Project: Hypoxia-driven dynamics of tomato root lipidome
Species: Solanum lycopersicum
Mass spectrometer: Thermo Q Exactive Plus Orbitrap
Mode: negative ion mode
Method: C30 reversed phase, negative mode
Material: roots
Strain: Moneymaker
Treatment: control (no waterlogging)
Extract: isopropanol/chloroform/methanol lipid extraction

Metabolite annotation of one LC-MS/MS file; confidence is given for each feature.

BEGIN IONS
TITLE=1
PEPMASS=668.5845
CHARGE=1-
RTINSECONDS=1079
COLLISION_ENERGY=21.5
70.065 3
89.919 3
117.854 3
218.970 6
352.878 3
368.352 4
380.355 4
435.893 4
471.496 4
604.554 4
622.578 100 C39H76NO4-
END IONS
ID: Composition C40H78NO6-; not identified further. Likely class: Sphingolipids. Estimated probability 1.00.

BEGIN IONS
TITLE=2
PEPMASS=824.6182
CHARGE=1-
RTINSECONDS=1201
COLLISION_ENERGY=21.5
71.022 4
71.027 12
71.030 6
279.233 100 C18H31O2-
285.999 4
365.342 32 C24H45O2-
562.385 8
824.619 55 precursor
END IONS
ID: C47H87NO8P-; most likely C47H88NO8P as [M-H]-. No structure assigned. Estimated probability 0.98.

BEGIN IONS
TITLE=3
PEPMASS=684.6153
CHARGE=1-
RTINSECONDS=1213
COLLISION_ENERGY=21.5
70.958 6
71.025 11
71.029 7
339.327 5 C22H43O2-
382.366 4
388.440 3
638.609 100 C40H80NO4-
END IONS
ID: Composition C41H82NO6-; not identified further. Likely class: Sphingolipids. Estimated probability 0.99.

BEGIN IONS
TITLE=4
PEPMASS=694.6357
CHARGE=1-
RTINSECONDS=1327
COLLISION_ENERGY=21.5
69.057 13
99.935 16
204.033 18
219.276 15
245.189 14
293.826 15
648.630 100 C42H82NO3-
END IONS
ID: Composition C43H84NO5-; not identified further. Likely class: Sphingolipids. Estimated probability 0.96.

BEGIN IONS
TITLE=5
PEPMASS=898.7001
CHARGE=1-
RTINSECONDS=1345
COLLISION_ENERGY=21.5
71.025 8
71.029 9
72.884 3
89.023 9
98.998 4
101.023 4
119.034 13
179.055 9 C6H11O6-
204.037 4 C3H10NO9-
672.631 17 C44H82NO3-
690.640 6 C44H84NO4-
852.693 100 C50H94NO9-
END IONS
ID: Composition C51H96NO11-; not identified further. Likely class: Sphingolipids. Estimated probability 0.97.
